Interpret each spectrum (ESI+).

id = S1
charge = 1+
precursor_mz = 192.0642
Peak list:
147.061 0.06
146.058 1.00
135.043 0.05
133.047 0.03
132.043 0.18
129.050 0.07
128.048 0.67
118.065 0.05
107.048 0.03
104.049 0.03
Putatively (2-oxo-2,3-dihydro-1H-indol-3-yl)acetic acid (C10H9NO3, [M+H]+): O=C(O)CC1C(O)=Nc2ccccc21 Could also be 2-oxo-1,2,3,4-tetrahydroquinoline-4-carboxylic acid (O=C1CC(C(=O)O)c2ccccc2N1). Belongs to Organoheterocyclic compounds / Indoles and derivatives. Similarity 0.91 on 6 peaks. Observed at 3.2 min.
Peaks: 104.049 C7H6N+ | 118.065 C8H8N+ | 128.048 C9H6N+ | 132.043 C8H6NO+ | 146.058 C9H8NO+

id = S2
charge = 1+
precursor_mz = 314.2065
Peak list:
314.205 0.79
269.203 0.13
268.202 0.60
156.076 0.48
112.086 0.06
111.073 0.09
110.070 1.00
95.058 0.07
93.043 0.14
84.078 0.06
Ion formula C15H28N3O4+; adduct and structure open. Observed at 1.3 min.
Peaks: 93.043 C5H5N2+ | 95.058 C5H7N2+ | 110.070 C5H8N3+ | 112.086 C5H10N3+ | 156.076 C6H10N3O2+ | 268.202 C14H26N3O2+ | 314.205 precursor

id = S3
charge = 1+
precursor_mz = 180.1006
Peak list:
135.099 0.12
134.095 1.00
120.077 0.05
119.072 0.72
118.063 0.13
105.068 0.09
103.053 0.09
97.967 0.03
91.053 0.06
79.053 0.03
Likely formula C10H13NO2 ([M+H]+, ion C10H14NO2+). Observed at 0.6 min.
Peaks: 91.053 C7H7+ | 103.053 C8H7+ | 105.068 C8H9+ | 118.063 C8H8N+ | 134.095 C9H12N+
Candidates for C10H13NO2 [M+H]+, with the chance of each: N-Methylphenylalanine, CNC(Cc1ccccc1)C(=O)O 0.47 | something else 0.53

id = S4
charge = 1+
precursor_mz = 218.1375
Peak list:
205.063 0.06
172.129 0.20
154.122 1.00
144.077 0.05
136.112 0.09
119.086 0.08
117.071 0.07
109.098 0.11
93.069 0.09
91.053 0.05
Ion formula C10H20NO4+; adduct and structure open. Likely class: Carboxylic acids and derivatives. Observed at 1.4 min.
Peaks: 91.053 C7H7+ | 93.069 C7H9+ | 136.112 C9H14N+ | 154.122 C9H16NO+

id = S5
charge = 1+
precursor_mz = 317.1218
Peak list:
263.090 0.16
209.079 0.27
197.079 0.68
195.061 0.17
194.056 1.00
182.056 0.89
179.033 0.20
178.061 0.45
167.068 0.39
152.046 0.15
Likely formula C14H20O8 ([M+H]+, ion C14H21O8+). Observed at 3.1 min.
Peaks: 167.068 C9H11O3+ | 197.079 C10H13O4+ | 209.079 C11H13O4+ | 263.090 C14H15O5+

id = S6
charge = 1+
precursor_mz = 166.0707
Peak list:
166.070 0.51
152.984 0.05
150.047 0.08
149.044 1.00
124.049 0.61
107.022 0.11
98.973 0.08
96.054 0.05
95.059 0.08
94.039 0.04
Formula C6H7N5O, ion [M+H]+. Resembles 7-MeG (Cn1cnc2[nH]c(=N)nc(O)c21) but not peak for peak; possibly an isomer. The isomer 9-Methylguanine (Cn1cnc2c(=O)[nH]c(N)nc21) fits about as well. (Imidazopyrimidines). Observed at 0.3 min.
Peaks: 94.039 C4H4N3+ | 96.054 C4H6N3+ | 107.022 C5H3N2O+ | 124.049 C5H6N3O+ | 149.044 C6H5N4O+ | 166.070 precursor

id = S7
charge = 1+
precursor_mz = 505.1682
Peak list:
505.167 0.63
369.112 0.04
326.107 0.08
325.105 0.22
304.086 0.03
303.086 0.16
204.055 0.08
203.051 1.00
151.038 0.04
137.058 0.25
Formula C23H30O11, ion [M+Na]+. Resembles Hovetrichoside A (COc1cc(C(CO)C(OC2OC(CO)C(O)C(O)C2O)c2ccc(O)c(OC)c2)ccc1O) but not peak for peak; possibly an isomer. Belongs to Phenylpropanoids and polyketides > Stilbenes. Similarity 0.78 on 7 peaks. Observed at 2.8 min.
Peaks: 137.058 C8H9O2+ | 203.051 C6H12NaO6+ | 325.105 C10H22NaO10+ | 505.167 precursor

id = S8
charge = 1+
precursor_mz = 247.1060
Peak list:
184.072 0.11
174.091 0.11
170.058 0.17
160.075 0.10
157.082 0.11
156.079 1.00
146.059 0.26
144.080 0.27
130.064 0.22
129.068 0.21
Likely formula C13H14N2O3 ([M+H]+, ion C13H15N2O3+). Observed at 1.7 min.
Peaks: 129.068 C10H9+ | 130.064 C9H8N+ | 144.080 C10H10N+ | 146.059 C9H8NO+ | 156.079 C11H10N+ | 160.075 C10H10NO+ | 170.058 C11H8NO+ | 174.091 C11H12NO+
Candidates for C13H14N2O3 [M+H]+, with the chance of each: O=C(O)C1Cc2c([nH]c3ccccc23)C(CO)N1 0.38 | 3-(2-acetyl-1H-indol-3-yl)-2-aminopropanoic acid, CC(=O)c1[nH]c2ccccc2c1CC(N)C(=O)O 0.04 | 3-(3-acetylindol-3-yl)-2-aminopropanoic acid, CC(=O)C1(CC(N)C(=O)O)C=Nc2ccccc21 0.03 | something else 0.55

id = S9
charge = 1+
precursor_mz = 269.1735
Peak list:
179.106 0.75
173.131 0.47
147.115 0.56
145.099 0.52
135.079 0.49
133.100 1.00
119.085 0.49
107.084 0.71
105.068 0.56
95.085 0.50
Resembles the [M+H]+ spectrum of artemisinin (CC1CCC2C(C)C(=O)OC3OC4(C)CCC1C32OO4, m/z 283.1540); the precursor differs by +H2 -O. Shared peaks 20, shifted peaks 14. That gives C15H24O4 ([M+H]+). Suggests a carbonyl reduced to CH2. Treat the relationship as a lead only. Observed at 3.3 min.
Peaks: 95.085 C7H11+ | 105.068 C8H9+ | 107.084 C8H11+ | 119.085 C9H11+ | 133.100 C10H13+ | 135.079 C9H11O+ | 145.099 C11H13+ | 147.115 C11H15+ | 173.131 C13H17+ | 179.106 C11H15O2+

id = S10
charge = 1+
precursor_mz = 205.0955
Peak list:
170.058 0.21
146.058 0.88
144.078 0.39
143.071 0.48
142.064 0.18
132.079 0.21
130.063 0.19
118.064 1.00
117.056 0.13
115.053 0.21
[M+H]+, C11H12N2O2, NC(Cc1c[nH]c2ccccc12)C(=O)O, Tryptophan [level 2]. Compound class: Indoles and derivatives. Observed at 1.1 min.
Peaks: 115.053 C9H7+ | 118.064 C8H8N+ | 130.063 C9H8N+ indolylmethyl (quinolinium) | 132.079 C9H10N+ | 142.064 C10H8N+ | 144.078 C10H10N+ | 146.058 C9H8NO+ | 170.058 C11H8NO+

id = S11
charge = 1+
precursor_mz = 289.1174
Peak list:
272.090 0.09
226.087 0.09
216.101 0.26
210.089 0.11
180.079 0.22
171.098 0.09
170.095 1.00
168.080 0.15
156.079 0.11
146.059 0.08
Likely formula C15H16N2O4 ([M+H]+, ion C15H17N2O4+). Observed at 3.0 min.
Peaks: 146.059 C9H8NO+ | 156.079 C11H10N+ | 168.080 C12H10N+ | 170.095 C12H12N+ | 180.079 C13H10N+ | 210.089 C14H12NO+ | 216.101 C13H14NO2+ | 272.090 C15H14NO4+
Candidates for C15H16N2O4 [M+H]+, with the chance of each: O=C(O)CCC1NC(C(=O)O)Cc2c1[nH]c1ccccc21 0.49 | O=C(O)CCC1(C(=O)O)NCCc2c1[nH]c1ccccc21 0.09 | something else 0.42

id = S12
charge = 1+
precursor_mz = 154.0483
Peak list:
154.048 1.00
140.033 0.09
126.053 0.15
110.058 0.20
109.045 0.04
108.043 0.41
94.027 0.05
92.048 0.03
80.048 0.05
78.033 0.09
Likely formula C7H7NO3 ([M+H]+, ion C7H8NO3+). Likely class: Pyridines and derivatives. Observed at 0.6 min.
Peaks: 78.033 C5H4N+ | 80.048 C5H6N+ | 92.048 C6H6N+ | 94.027 C5H4NO+ | 108.043 C6H6NO+ | 110.058 C6H8NO+ | 126.053 C6H8NO2+ | 140.033 C6H6NO3+ | 154.048 precursor
Candidates for C7H7NO3 [M+H]+, with the chance of each: 1-Methyl-6-oxo-1,6-dihydropyridine-3-carboxylic acid, Cn1cc(C(=O)O)ccc1=O 0.18 | something else 0.82

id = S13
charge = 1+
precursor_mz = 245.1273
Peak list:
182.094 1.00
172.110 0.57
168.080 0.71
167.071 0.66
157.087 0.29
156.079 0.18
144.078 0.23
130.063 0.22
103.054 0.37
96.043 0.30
Likely formula C14H16N2O2 ([M+H]+, ion C14H17N2O2+). Observed at 3.0 min.
Peaks: 96.043 C5H6NO+ | 103.054 C8H7+ | 130.063 C9H8N+ | 144.078 C10H10N+ | 156.079 C11H10N+ | 168.080 C12H10N+ | 172.110 C12H14N+ | 182.094 C13H12N+
Candidates for C14H16N2O2 [M+H]+, with the chance of each: CC1(C)NC(C(=O)O)Cc2c1[nH]c1ccccc21 0.25 | CCC1NC(C(=O)O)Cc2c1[nH]c1ccccc21 0.18 | something else 0.57

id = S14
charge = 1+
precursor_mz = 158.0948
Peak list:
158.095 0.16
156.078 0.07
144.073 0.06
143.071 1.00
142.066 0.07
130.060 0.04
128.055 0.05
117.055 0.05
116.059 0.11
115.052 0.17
Ion formula C11H12N+; adduct and structure open. May be an in-source fragment. Observed at 2.2 min.
Peaks: 115.052 C9H7+ | 158.095 precursor

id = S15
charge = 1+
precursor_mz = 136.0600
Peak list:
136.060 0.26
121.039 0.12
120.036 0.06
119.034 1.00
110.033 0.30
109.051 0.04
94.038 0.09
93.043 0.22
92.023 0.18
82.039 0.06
Ion formula C5H6N5+; adduct and structure open. Likely class: Imidazopyrimidines. Observed at 0.3 min.
Peaks: 82.039 C3H4N3+ | 92.023 C4H2N3+ | 94.038 C4H4N3+ | 119.034 C5H3N4+ | 136.060 precursor

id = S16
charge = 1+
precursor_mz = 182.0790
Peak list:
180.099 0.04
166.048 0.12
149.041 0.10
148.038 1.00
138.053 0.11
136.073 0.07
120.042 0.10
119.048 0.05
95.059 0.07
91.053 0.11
C9H11NO3, seen as [M+H]+; assigned to Tyrosine, NC(Cc1ccc(O)cc1)C(=O)O. Observed at 0.4 min.
Peaks: 91.053 C7H7+ benzyl/tropylium | 119.048 C8H7O+ | 120.042 C7H6NO+ | 136.073 C8H10NO+ tyrosine immonium | 138.053 C7H8NO2+ | 148.038 C8H6NO2+ | 166.048 C8H8NO3+
Candidates for C9H11NO3 [M+H]+, with the chance of each: Tyrosine, NC(Cc1ccc(O)cc1)C(=O)O 0.91 | something else 0.09

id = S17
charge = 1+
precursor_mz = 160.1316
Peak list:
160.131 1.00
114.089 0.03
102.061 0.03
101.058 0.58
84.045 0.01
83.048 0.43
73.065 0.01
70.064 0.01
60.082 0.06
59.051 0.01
Ion formula C8H18NO2+; adduct and structure open. Observed at 0.3 min.
Peaks: 83.048 C5H7O+ | 101.058 C5H9O2+ | 114.089 C6H12NO+ | 160.131 precursor

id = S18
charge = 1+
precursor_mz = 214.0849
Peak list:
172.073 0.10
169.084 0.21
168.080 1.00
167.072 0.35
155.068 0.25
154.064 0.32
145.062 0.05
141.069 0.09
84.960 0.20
Likely formula C13H11NO2 ([M+H]+, ion C13H12NO2+). Observed at 2.2 min.
Peaks: 141.069 C11H9+ | 145.062 C10H9O+ | 154.064 C11H8N+ | 168.080 C12H10N+ | 172.073 C11H10NO+
Candidates for C13H11NO2 [M+H]+, with the chance of each: 5-(1H-indol-3-yl)penta-2,4-dienoic acid, O=C(O)C=CC=Cc1c[nH]c2ccccc12 0.06 | 2-(3H-pyrrolo[1,2-a]indol-3-yl)acetic acid, O=C(O)CC1C=Cn2c1cc1ccccc12 0.05 | something else 0.89

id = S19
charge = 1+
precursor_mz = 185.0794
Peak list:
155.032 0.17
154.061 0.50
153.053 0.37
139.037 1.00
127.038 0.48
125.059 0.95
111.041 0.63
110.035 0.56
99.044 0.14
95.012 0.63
Likely formula C9H12O4 ([M+H]+, ion C9H13O4+). Likely class: Phenols. Observed at 3.1 min.
Peaks: 95.012 C5H3O2+ | 99.044 C5H7O2+ | 125.059 C7H9O2+ | 127.038 C6H7O3+ | 139.037 C7H7O3+ | 153.053 C8H9O3+ | 155.032 C7H7O4+
Candidates for C9H12O4 [M+H]+, with the chance of each: 3,4,5-Trimethoxyphenol, COc1cc(O)cc(OC)c1OC 0.38 | 2,4,5-trimethoxyphenol, COc1cc(OC)c(OC)cc1O 0.06 | 2,3,5-trimethoxyphenol, COc1cc(O)c(OC)c(OC)c1 0.06 | something else 0.50

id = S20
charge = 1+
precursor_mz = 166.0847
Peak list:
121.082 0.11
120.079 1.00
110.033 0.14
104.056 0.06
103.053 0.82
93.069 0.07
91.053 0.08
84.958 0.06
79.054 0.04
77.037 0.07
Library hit: Phenylalanine; C9H11NO2; [M+H]+; C(=O)(O)C(N)Cc1ccccc1. No standard was run, so an isomer is possible. Class: Organic acids and derivatives / Carboxylic acids and derivatives. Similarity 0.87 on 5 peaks. Observed at 0.5 min.
Peaks: 79.054 C6H7+ | 91.053 C7H7+ benzyl/tropylium | 93.069 C7H9+ | 103.053 C8H7+ | 120.079 C8H10N+ phenylalanine immonium

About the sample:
Species: Homo sapiens
MS platform: maXis
Study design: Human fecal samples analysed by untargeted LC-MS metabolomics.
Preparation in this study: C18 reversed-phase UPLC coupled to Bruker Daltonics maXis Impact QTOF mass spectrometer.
Material: feces
Method: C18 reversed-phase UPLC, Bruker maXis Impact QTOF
Data set: ONR - Human- QTOF
MassIVE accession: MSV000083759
